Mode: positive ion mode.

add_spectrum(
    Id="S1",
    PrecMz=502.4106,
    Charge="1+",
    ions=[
    (54.9849, 5),
    (57.0340, 11, "C3H5O+"),
    (57.0703, 30, "C4H9+"),
    (67.0546, 35, "C5H7+"),
    (71.0858, 17, "C5H11+"),
    (81.0700, 14, "C6H9+"),
    (83.0856, 9, "C6H11+"),
    (85.1013, 18, "C6H13+"),
    (95.0855, 13, "C7H11+"),
    (109.1011, 83, "C8H13+"),
    (115.0584, 6),
    (155.1069, 13, "C9H15O2+"),
    (173.1174, 28, "C9H17O3+"),
    (229.1436, 86, "C12H21O4+"),
    (244.7900, 5),
    (275.8028, 7),
    (313.2740, 100, "C19H37O3+ (C9H19NO3 lost)"),
    (336.7341, 6),
    (467.3726, 79, "C28H51O5+ (H2O + NH3 lost)")
]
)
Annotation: Tentative composition C28H56NO6+. Retention time: 428 s.

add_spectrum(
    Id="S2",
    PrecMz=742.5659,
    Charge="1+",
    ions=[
    (70.9437, 4),
    (71.0857, 6, "C5H11+"),
    (83.0858, 6, "C6H11+"),
    (85.1011, 5, "C6H13+"),
    (89.0598, 26, "C4H9O2+"),
    (133.0856, 11, "C6H13O3+"),
    (135.0807, 5, "C9H11O+"),
    (200.0438, 6),
    (278.1897, 5, "C20H24N+"),
    (311.2939, 100, "C20H39O2+"),
    (329.8434, 5),
    (350.4304, 5),
    (444.2022, 5),
    (538.7055, 6),
    (701.4944, 6)
]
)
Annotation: Ion C38H80NO12+, likely [M+NH4]+ of C38H76O12; structure open. Class: Fatty Acyls. Estimated probability 0.93. Retention time: 424 s.
Possible structures for C38H76O12 [M+NH4]+ (probability): CCCCCCCCCCCCCCCCCC(=O)OCCOCCOCCOCCOCCOCCOCCOCCOCCOCCO 0.46; none of these 0.54

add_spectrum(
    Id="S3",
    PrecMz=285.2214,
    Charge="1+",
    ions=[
    (55.0547, 3, "C4H7+"),
    (57.0704, 1, "C4H9+"),
    (69.0701, 2, "C5H9+"),
    (81.0701, 2, "C6H9+"),
    (83.0857, 4, "C6H11+"),
    (95.0854, 1, "C7H11+ (C13H18O lost)"),
    (109.1012, 1, "C8H13+ (C12H16O lost)"),
    (123.1168, 14, "C9H15+ (C11H14O lost)"),
    (141.0697, 2, "C11H9+ (C9H20O lost)"),
    (147.0805, 10, "C10H11O+ (C10H18 lost)"),
    (147.1163, 1, "C11H15+ (C9H14O lost)"),
    (155.0856, 6, "C12H11+ (C8H18O lost)"),
    (169.1012, 2, "C13H13+ (C7H16O lost)"),
    (171.1169, 2, "C13H15+ (C7H14O lost)"),
    (173.1323, 1, "C13H17+ (C7H12O lost)"),
    (175.1112, 1, "C12H15O+ (C8H14 lost)"),
    (183.1168, 4, "C14H15+ (C6H14O lost)"),
    (185.1317, 1, "C14H17+ (C6H12O lost)"),
    (189.1275, 4, "C13H17O+ (C7H12 lost)"),
    (197.1327, 10, "C15H17+ (C5H12O lost)"),
    (199.1479, 1, "C15H19+ (C5H10O lost)"),
    (201.1275, 2, "C14H17O+ (C6H12 lost)"),
    (211.1481, 3, "C16H19+ (C4H10O lost)"),
    (225.1641, 5, "C17H21+ (C3H8O lost)"),
    (243.1741, 6, "C17H23O+ (C3H6 lost)"),
    (259.1053, 1),
    (267.2117, 2, "C20H27+ (H2O lost)"),
    (285.2211, 100, "C20H29O+ (precursor)")
]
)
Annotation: Ion C20H29O+, likely [M+H]+ of C20H28O; structure open. Class: Prenol lipids. Estimated probability 0.81. Retention time: 383 s.
Possible structures for C20H28O [M+H]+ (probability): 7-Dehydroabietanone, CC(C)c1ccc2c(c1)C(=O)CC1C(C)(C)CCCC21C 0.49; none of these 0.51

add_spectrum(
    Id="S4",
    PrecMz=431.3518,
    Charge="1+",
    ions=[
    (57.0704, 47, "C4H9+"),
    (69.0702, 39, "C5H9+"),
    (71.0859, 44, "C5H11+"),
    (81.0700, 68, "C6H9+"),
    (83.0857, 33, "C6H11+"),
    (85.1012, 25),
    (93.0699, 26, "C7H9+"),
    (95.0855, 95, "C7H11+"),
    (97.1013, 50, "C7H13+"),
    (107.0856, 56, "C8H11+"),
    (109.1013, 71, "C8H13+"),
    (119.0853, 31, "C9H11+"),
    (121.1011, 56, "C9H13+"),
    (123.1165, 45, "C9H15+"),
    (133.1014, 41, "C10H13+"),
    (135.1169, 50, "C10H15+"),
    (145.1013, 38, "C11H13+"),
    (147.1171, 47, "C11H15+"),
    (149.1326, 40, "C11H17+"),
    (155.0702, 32),
    (159.1170, 34, "C12H15+"),
    (161.1331, 26, "C12H17+"),
    (163.1479, 29, "C12H19+"),
    (203.1790, 27, "C15H23+"),
    (245.1536, 26, "C16H21O2+ (C12H26O lost)"),
    (329.3201, 58),
    (413.3402, 72, "C28H45O2+ (H2O lost)"),
    (431.3564, 100, "C28H47O3+ (precursor)")
]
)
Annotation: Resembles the [M+H-H2O]+ spectrum of 22R-hydroxycholesterol (LMST01010086) (CC(C)CCC(O)C(C)C1CCC2C3CC=C4CC(O)CCC4(C)C3CCC12C, m/z 385.3465); the precursor differs by +CH2O2. That gives C28H47O3+. The formula is firmer than the structure. Retention time: 402 s.

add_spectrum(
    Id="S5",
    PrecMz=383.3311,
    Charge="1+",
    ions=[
    (67.0545, 11, "C5H7+"),
    (69.0703, 15, "C5H9+"),
    (81.0700, 36, "C6H9+"),
    (83.0857, 13, "C6H11+"),
    (85.0649, 18, "C5H9O+"),
    (93.0699, 26, "C7H9+"),
    (95.0855, 42, "C7H11+"),
    (97.1014, 12, "C7H13+"),
    (105.0697, 15, "C8H9+"),
    (107.0855, 26, "C8H11+"),
    (109.1011, 40, "C8H13+"),
    (119.0859, 23, "C9H11+"),
    (121.1012, 26, "C9H13+"),
    (123.1170, 14, "C9H15+"),
    (133.1010, 24, "C10H13+"),
    (135.1171, 26, "C10H15+"),
    (145.1010, 22, "C11H13+"),
    (147.1164, 22, "C11H15+"),
    (149.1329, 28, "C11H17+"),
    (159.1169, 23, "C12H15+"),
    (161.1326, 36, "C12H17+"),
    (175.1480, 14, "C13H19+"),
    (187.1490, 12, "C14H19+ (C13H24O lost)"),
    (189.1640, 23, "C14H21+ (C13H22O lost)"),
    (191.1791, 16, "C14H23+ (C13H20O lost)"),
    (231.2103, 11, "C17H27+ (C10H16O lost)"),
    (365.3207, 30, "C27H41+ (H2O lost)"),
    (383.3306, 100, "C27H43O+ (precursor)")
]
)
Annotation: The ion is C27H43O+. Class: Steroids and steroid derivatives. Estimated probability 0.98. Retention time: 424 s.

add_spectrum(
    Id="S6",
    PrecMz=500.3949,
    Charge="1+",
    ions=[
    (57.0703, 52, "C4H9+"),
    (71.0858, 34, "C5H11+"),
    (82.0653, 7),
    (85.1013, 31, "C6H13+"),
    (87.0441, 7, "C4H7O2+"),
    (89.0598, 100),
    (91.0541, 5, "C7H7+"),
    (93.0699, 6, "C7H9+"),
    (94.0650, 6),
    (107.0704, 6, "C4H11O3+"),
    (121.0648, 81, "C8H9O+"),
    (124.0757, 12),
    (133.0860, 64),
    (136.0760, 5),
    (142.0863, 38),
    (147.0800, 10, "C10H11O+"),
    (154.0862, 64, "C8H12NO2+"),
    (165.0911, 55, "C10H13O2+"),
    (172.0968, 8, "C8H14NO3+"),
    (177.1124, 11),
    (209.1168, 17, "C12H17O3+"),
    (227.1283, 7, "C12H19O4+"),
    (289.2520, 13),
    (315.1806, 92, "C16H27O6+ (C12H27N lost)"),
    (333.2791, 13),
    (452.3754, 6),
    (482.3850, 8, "C28H52NO5+ (H2O lost)"),
    (483.3670, 9, "C28H51O6+ (NH3 lost)")
]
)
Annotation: The ion is C28H54NO6+. Class: Benzene and substituted derivatives. Estimated probability 0.96. Retention time: 380 s.

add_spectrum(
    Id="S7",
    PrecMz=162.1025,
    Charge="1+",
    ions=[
    (70.0656, 1, "C4H8N+ (C5H4N2 lost)"),
    (80.0489, 1, "C5H6N+ (C4H6N2 lost)"),
    (94.0649, 1, "C6H8N+ (C3H4N2 lost)"),
    (121.0511, 1),
    (121.0758, 3, "C7H9N2+ (C2H3N lost)"),
    (122.0703, 1, "C6H8N3+ (C3H4 lost)"),
    (122.0837, 2, "C7H10N2+•"),
    (135.0912, 2, "C8H11N2+ (HCN lost)"),
    (147.0787, 2, "C8H9N3+•"),
    (162.1024, 100, "C9H12N3+ (precursor)")
]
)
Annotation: The ion is C9H12N3+. Estimated probability 0.99. Retention time: 612 s.

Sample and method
Species: Homo sapiens
MS platform: Q Exactive
Treatment: bacteriophage therapy with antibiotics
Extract: ethanol-water (1:1)
Clinical group: Staphylococcus aureus device infection
Material: nasal cavity swab
Method: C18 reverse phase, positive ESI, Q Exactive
Time: day 4
Dataset: Bacteriophage
Repository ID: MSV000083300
